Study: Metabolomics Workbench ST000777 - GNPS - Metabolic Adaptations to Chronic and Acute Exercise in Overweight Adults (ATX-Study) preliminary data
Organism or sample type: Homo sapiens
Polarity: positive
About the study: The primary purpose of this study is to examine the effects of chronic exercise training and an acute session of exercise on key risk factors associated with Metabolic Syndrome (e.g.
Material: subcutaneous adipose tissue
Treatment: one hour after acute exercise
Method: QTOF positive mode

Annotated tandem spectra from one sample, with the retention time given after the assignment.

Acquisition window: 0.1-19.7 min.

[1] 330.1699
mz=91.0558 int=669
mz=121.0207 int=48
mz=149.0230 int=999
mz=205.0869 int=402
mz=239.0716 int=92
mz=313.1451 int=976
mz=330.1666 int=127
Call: Benzyl butyl phthalate, CCCCOC(=O)c1ccccc1C(=O)OCc1ccccc1 or a close isomer (C19H20O4, [M+NH4]+). (p = 0.99). Observed at 1.08 min.
Structure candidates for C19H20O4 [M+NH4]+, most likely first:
  Benzyl butyl phthalate, CCCCOC(=O)c1ccccc1C(=O)OCc1ccccc1 (0.99)
  not listed (0.01)
Assigned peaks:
  m/z 149.0230 C8H5O3+
  m/z 205.0869 C12H13O3+
  m/z 313.1451 C19H21O4+ (NH3 lost)
  m/z 330.1666 C19H24NO4+ (precursor)

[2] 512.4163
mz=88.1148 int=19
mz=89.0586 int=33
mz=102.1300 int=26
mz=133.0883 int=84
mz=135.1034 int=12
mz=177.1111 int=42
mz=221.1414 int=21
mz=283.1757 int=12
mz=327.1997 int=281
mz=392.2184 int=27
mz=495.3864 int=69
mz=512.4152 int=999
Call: Ion formula C26H58NO8+; adduct and structure open. Likely class: Organooxygen compounds. (p = 0.99). Observed at 2.72 min.
Assigned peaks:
  m/z 283.1757 C12H27O7+
  m/z 327.1997 C14H31O8+
  m/z 495.3864 C26H55O8+ (NH3 lost)
  m/z 512.4152 C26H58NO8+ (precursor)

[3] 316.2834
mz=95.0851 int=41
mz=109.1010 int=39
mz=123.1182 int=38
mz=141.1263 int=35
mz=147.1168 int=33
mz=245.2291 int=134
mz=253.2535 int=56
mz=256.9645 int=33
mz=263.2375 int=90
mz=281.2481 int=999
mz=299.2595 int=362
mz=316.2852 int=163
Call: Ion formula C18H38NO3+; adduct and structure open. Likely class: Fatty Acyls. (p = 1.00). Observed at 0.99 min.
Assigned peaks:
  m/z 95.0851 C7H11+
  m/z 253.2535 C17H33O+ (CH5NO2 lost)
  m/z 263.2375 C18H31O+ (2 H2O + NH3 lost)
  m/z 281.2481 C18H33O2+ (H2O + NH3 lost)
  m/z 299.2595 C18H35O3+ (NH3 lost)
  m/z 316.2852 C18H38NO3+ (precursor)

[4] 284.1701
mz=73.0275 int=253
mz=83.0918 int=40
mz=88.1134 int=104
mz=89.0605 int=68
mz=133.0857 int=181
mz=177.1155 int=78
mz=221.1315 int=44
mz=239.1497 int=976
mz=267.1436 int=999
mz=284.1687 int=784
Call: Ion C11H26NO7+, likely [M+NH4]+ of C11H22O7; structure open. (p = 0.94). Observed at 1.12 min.
Structure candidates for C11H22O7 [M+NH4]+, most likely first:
  O=COCCOCCOCCOCCOCCO (in silico) (0.22)
  not listed (0.78)
Assigned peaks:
  m/z 73.0275 C3H5O2+
  m/z 89.0605 C4H9O2+
  m/z 133.0857 C6H13O3+
  m/z 239.1497 C10H23O6+ (CH3NO lost)
  m/z 267.1436 C11H23O7+ (NH3 lost)
  m/z 284.1687 C11H26NO7+ (precursor)

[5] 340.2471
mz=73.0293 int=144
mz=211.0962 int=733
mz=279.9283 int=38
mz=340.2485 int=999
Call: Ion formula C19H34NO4+; adduct and structure open. (p = 0.91). Observed at 1.42 min.
Assigned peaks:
  m/z 73.0293 C3H5O2+
  m/z 211.0962 C11H15O4+
  m/z 340.2485 C19H34NO4+ (precursor)

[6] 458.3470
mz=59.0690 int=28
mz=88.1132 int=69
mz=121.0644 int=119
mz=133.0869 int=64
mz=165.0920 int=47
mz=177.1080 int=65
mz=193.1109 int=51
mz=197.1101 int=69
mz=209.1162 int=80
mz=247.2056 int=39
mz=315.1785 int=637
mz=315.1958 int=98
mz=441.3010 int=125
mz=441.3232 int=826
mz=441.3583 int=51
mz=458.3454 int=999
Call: Ion C25H48NO6+, likely [M+NH4]+ of C25H44O6; structure open. Likely class: Benzene and substituted derivatives. (p = 0.95). Observed at 1.46 min.
Structure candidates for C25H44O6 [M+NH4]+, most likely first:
  CCCCCCC(C)(C)c1ccc(OCCOCCOCCOCCOCCO)cc1 (0.50)
  CCCCCCCCCc1ccc(OCCOCCOCCOCCOCCO)cc1 (0.06)
  CCC(C)CCC(CC)c1ccc(OCCOCCOCCOCCOCCO)cc1 (0.04)
  CCCCCC(C)(CC)c1ccc(OCCOCCOCCOCCOCCO)cc1 (0.04)
  not listed (0.36)
Assigned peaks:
  m/z 121.0644 C8H9O+
  m/z 165.0920 C10H13O2+
  m/z 209.1162 C12H17O3+
  m/z 247.2056 C17H27O+
  m/z 315.1785 C16H27O6+
  m/z 441.3232 C25H45O6+ (NH3 lost)
  m/z 458.3454 C25H48NO6+ (precursor)

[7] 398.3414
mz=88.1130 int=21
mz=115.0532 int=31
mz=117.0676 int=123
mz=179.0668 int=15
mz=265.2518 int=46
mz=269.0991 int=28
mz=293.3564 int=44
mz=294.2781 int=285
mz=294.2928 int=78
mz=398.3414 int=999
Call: Ion formula C27H44NO+; adduct and structure open. (p = 1.00). Observed at 5.14 min.
Structure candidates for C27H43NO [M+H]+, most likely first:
  N-[(4-ethenylphenyl)methyl]octadec-9-enamide, C=Cc1ccc(CNC(=O)CCCCCCCC=CCCCCCCCC)cc1 (0.13)
  CCCCCCCCC=CCCCCCCCC(=O)NCC=Cc1ccccc1 (in silico) (0.03)
  not listed (0.84)
Assigned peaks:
  m/z 88.1130 C5H14N+
  m/z 265.2518 C18H33O+
  m/z 294.2781 C19H36NO+
  m/z 398.3414 C27H44NO+ (precursor)

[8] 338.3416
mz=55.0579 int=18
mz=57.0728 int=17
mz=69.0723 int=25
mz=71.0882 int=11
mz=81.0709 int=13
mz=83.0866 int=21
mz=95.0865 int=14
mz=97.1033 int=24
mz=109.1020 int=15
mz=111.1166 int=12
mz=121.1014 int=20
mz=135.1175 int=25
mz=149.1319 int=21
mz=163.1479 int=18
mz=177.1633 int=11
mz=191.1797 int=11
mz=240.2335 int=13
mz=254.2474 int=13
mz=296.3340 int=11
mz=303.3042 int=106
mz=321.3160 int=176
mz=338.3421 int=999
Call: Ion formula C22H44NO+; adduct and structure open. Likely class: Fatty Acyls. (p = 1.00). Observed at 4.46 min.
Assigned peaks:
  m/z 81.0709 C6H9+
  m/z 95.0865 C7H11+
  m/z 109.1020 C8H13+
  m/z 111.1166 C8H15+
  m/z 121.1014 C9H13+
  m/z 135.1175 C10H15+
  m/z 149.1319 C11H17+
  m/z 163.1479 C12H19+
  m/z 177.1633 C13H21+
  m/z 240.2335 C15H30NO+ (C7H14 lost)
  m/z 254.2474 C16H32NO+ (C6H12 lost)
  m/z 303.3042 C22H39+ (H2O + NH3 lost)
  m/z 321.3160 C22H41O+ (NH3 lost)
  m/z 338.3421 C22H44NO+ (precursor)
